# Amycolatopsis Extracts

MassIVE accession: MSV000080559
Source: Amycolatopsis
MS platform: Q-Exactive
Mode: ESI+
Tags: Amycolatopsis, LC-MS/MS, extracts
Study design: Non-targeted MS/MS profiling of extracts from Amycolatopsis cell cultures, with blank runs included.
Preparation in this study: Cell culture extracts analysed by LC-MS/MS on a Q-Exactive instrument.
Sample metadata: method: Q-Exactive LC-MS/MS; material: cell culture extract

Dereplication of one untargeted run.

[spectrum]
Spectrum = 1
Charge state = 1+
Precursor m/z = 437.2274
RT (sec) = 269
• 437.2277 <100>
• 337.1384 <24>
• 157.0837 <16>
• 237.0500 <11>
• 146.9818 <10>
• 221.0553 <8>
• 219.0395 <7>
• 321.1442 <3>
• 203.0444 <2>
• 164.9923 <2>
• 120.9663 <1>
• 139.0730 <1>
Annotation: Ion C18H39NaO8P+, likely [M+Na]+ of C18H39O8P; structure open. Likely class: Organic phosphoric acids and derivatives. Estimated probability 0.97.
Structure candidates for C18H39O8P [M+Na]+, most likely first: bis(2-butoxyethyl) 2-(4-hydroxybutoxy)ethyl phosphate, CCCCOCCOP(=O)(OCCOCCCC)OCCOCCCCO: 0.36; bis(2-butoxyethyl) 2-(3-hydroxybutoxy)ethyl phosphate, CCCCOCCOP(=O)(OCCOCCCC)OCCOCCC(C)O: 0.25; bis(2-butoxyethyl) 2-(2-hydroxybutoxy)ethyl phosphate, CCCCOCCOP(=O)(OCCOCCCC)OCCOCC(O)CC (in silico): 0.04; something else: 0.35
Assigned peaks: 437.2277 = C18H39NaO8P+ (precursor); 337.1384 = C12H27NaO7P+; 321.1442 = C12H27NaO6P+; 237.0500 = C6H15NaO6P+; 221.0553 = C6H15NaO5P+; 219.0395 = C6H13NaO5P+; 203.0444 = C6H13NaO4P+; 164.9923 = C2H7NaO5P+; 157.0837 = C6H14NaO3+; 146.9818 = C2H5NaO4P+; 139.0730 = C6H12NaO2+

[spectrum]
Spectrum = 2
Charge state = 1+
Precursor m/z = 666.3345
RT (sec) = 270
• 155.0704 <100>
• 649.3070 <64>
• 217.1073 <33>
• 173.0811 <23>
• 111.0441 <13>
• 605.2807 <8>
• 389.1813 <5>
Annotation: Ion C30H52NO15+, likely [M+NH4]+ of C30H48O15; structure open. Likely class: Carboxylic acids and derivatives. Estimated probability 0.95.
Structure candidates for C30H48O15 [M+NH4]+, most likely first: O=C1CCCCC(=O)OCCOCCOC(=O)CCCCC(=O)OCCOCCOC(=O)CCCCC(=O)OCCOCCO1 (in silico): 0.21; something else: 0.79
Assigned peaks: 649.3070 = C30H49O15+ loss of NH3; 605.2807 = C28H45O14+ loss of C2H7NO; 389.1813 = C18H29O9+; 217.1073 = C10H17O5+; 173.0811 = C8H13O4+; 155.0704 = C8H11O3+; 111.0441 = C6H7O2+

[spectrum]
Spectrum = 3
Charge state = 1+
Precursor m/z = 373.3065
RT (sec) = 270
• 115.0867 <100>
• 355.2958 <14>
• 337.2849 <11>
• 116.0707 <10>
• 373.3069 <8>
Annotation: Ion C20H41N2O4+, likely [M+H]+ of C20H40N2O4; structure open. Likely class: Carboxylic acids and derivatives. Estimated probability 0.99.
Structure candidates for C20H40N2O4 [M+H]+, most likely first: CCCCCCCCCCCCC(O)CC(=O)NC(CCCN)C(=O)O (in silico): 0.18; something else: 0.82
Assigned peaks: 373.3069 = C20H41N2O4+ (precursor); 355.2958 = C20H39N2O3+ loss of H2O; 337.2849 = C20H37N2O2+ loss of 2 H2O; 116.0707 = C5H10NO2+; 115.0867 = C5H11N2O+

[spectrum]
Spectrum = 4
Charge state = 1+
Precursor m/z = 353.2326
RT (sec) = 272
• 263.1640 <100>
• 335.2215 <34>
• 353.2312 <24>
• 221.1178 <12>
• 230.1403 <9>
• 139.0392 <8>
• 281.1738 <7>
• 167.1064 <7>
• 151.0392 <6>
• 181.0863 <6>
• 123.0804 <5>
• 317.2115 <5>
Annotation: The ion is C20H33O5+. Estimated probability 0.99.
Assigned peaks: 353.2312 = C20H33O5+ (precursor); 335.2215 = C20H31O4+ loss of H2O; 317.2115 = C20H29O3+ loss of 2 H2O; 281.1738 = C16H25O4+ loss of C4H8O; 263.1640 = C16H23O3+ loss of C4H10O2; 221.1178 = C13H17O3+; 181.0863 = C10H13O3+; 167.1064 = C10H15O2+; 151.0392 = C8H7O3+; 139.0392 = C7H7O3+; 123.0804 = C8H11O+

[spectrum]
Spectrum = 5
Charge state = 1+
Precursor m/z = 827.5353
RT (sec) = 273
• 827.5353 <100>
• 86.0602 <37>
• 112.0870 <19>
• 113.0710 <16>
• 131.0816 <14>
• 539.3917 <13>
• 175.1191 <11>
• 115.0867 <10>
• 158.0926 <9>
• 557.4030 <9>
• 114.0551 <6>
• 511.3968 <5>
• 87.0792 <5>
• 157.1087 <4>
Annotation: Ion C38H71N10O10+, likely [M+H]+ of C38H70N10O10; structure open. Estimated probability 0.90.
Assigned peaks: 827.5353 = C38H71N10O10+ (precursor); 175.1191 = C6H15N4O2+; 158.0926 = C6H12N3O2+; 157.1087 = C6H13N4O+; 131.0816 = C5H11N2O2+; 115.0867 = C5H11N2O+; 114.0551 = C5H8NO2+; 113.0710 = C5H9N2O+; 112.0870 = C5H10N3+; 86.0602 = C4H8NO+

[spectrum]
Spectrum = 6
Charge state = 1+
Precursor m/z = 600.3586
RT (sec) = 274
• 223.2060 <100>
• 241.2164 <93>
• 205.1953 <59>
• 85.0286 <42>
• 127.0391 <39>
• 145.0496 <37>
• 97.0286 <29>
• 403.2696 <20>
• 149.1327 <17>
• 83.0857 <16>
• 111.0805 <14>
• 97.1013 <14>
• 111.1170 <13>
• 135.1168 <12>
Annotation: Ion C27H54NO13+, likely [M+NH4]+ of C27H50O13; structure open. Estimated probability 0.99.
Assigned peaks: 403.2696 = C21H39O7+; 241.2164 = C15H29O2+; 223.2060 = C15H27O+; 205.1953 = C15H25+; 149.1327 = C11H17+; 145.0496 = C6H9O4+; 135.1168 = C10H15+; 127.0391 = C6H7O3+; 111.1170 = C8H15+; 111.0805 = C7H11O+; 97.1013 = C7H13+; 97.0286 = C5H5O2+; 85.0286 = C4H5O2+; 83.0857 = C6H11+

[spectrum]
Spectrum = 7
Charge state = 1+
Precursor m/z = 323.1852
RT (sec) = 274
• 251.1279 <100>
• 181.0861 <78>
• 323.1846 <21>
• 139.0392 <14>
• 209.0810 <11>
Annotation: Best ion formula, uncertain: C18H27O5+. Estimated probability 0.82.
Assigned peaks: 323.1846 = C18H27O5+ (precursor); 251.1279 = C14H19O4+ loss of C4H8O; 209.0810 = C11H13O4+; 181.0861 = C10H13O3+; 139.0392 = C7H7O3+

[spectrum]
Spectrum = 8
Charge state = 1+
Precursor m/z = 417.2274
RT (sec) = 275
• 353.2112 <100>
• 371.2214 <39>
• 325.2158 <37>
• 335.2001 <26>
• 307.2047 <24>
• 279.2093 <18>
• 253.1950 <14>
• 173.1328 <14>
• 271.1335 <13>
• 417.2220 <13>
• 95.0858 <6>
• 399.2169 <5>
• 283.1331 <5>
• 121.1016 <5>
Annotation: The ion is C24H33O6+. Estimated probability 1.00.
Assigned peaks: 399.2169 = C24H31O5+ loss of H2O; 371.2214 = C23H31O4+ loss of CH2O2; 353.2112 = C23H29O3+ loss of CH2O2 + H2O; 335.2001 = C23H27O2+ loss of CH6O4; 325.2158 = C22H29O2+ loss of C2H4O4; 307.2047 = C22H27O+; 283.1331 = C18H19O3+; 271.1335 = C17H19O3+; 253.1950 = C19H25+; 173.1328 = C13H17+; 121.1016 = C9H13+; 95.0858 = C7H11+

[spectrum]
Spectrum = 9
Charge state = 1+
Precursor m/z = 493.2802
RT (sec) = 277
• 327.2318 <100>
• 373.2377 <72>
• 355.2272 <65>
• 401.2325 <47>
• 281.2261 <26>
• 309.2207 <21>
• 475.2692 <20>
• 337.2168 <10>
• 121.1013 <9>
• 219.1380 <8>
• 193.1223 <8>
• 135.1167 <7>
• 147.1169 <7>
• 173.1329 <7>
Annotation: The ion is C27H41O8+. Estimated probability 1.00.
Assigned peaks: 475.2692 = C27H39O7+ loss of H2O; 401.2325 = C24H33O5+ loss of C3H8O3; 373.2377 = C23H33O4+; 355.2272 = C23H31O3+; 327.2318 = C22H31O2+; 309.2207 = C22H29O+; 281.2261 = C21H29+; 219.1380 = C14H19O2+; 193.1223 = C12H17O2+; 173.1329 = C13H17+; 147.1169 = C11H15+; 135.1167 = C10H15+; 121.1013 = C9H13+

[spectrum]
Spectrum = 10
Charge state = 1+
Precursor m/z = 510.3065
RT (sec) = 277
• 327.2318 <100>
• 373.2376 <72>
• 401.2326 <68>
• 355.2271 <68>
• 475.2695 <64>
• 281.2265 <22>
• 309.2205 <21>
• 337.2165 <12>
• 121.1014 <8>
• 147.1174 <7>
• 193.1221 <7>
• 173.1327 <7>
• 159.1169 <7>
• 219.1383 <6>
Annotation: Ion C27H44NO8+, likely [M+NH4]+ of C27H40O8; structure open. Estimated probability 0.99.
Assigned peaks: 475.2695 = C27H39O7+ loss of H2O + NH3; 401.2326 = C24H33O5+; 373.2376 = C23H33O4+; 327.2318 = C22H31O2+; 281.2265 = C21H29+; 219.1383 = C14H19O2+; 193.1221 = C12H17O2+; 173.1327 = C13H17+; 159.1169 = C12H15+; 147.1174 = C11H15+; 121.1014 = C9H13+

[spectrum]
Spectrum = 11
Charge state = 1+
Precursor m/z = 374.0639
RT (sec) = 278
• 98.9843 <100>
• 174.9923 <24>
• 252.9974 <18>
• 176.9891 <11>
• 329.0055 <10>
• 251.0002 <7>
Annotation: No confident match or formula.

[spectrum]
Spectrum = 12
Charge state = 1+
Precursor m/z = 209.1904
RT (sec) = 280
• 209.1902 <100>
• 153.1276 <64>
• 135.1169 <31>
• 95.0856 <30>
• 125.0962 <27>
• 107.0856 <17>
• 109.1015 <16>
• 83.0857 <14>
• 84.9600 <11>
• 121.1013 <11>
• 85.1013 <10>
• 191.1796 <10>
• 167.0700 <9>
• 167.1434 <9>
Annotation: The ion is C14H25O+. Estimated probability 1.00.
Structure candidates for C14H26O2 [M+H-H2O]+, most likely first: 2,4,7,9-Tetramethyl-5-decyne-4,7-diol, CC(C)CC(C)(O)C#CC(C)(O)CC(C)C: 0.30; something else: 0.70
Assigned peaks: 209.1902 = C14H25O+ (precursor); 191.1796 = C14H23+ loss of H2O; 167.1434 = C11H19O+ loss of C3H6; 153.1276 = C10H17O+ loss of C4H8; 135.1169 = C10H15+ loss of C4H10O; 125.0962 = C8H13O+ loss of C6H12; 121.1013 = C9H13+ loss of C5H12O; 109.1015 = C8H13+; 107.0856 = C8H11+; 95.0856 = C7H11+; 85.1013 = C6H13+; 83.0857 = C6H11+
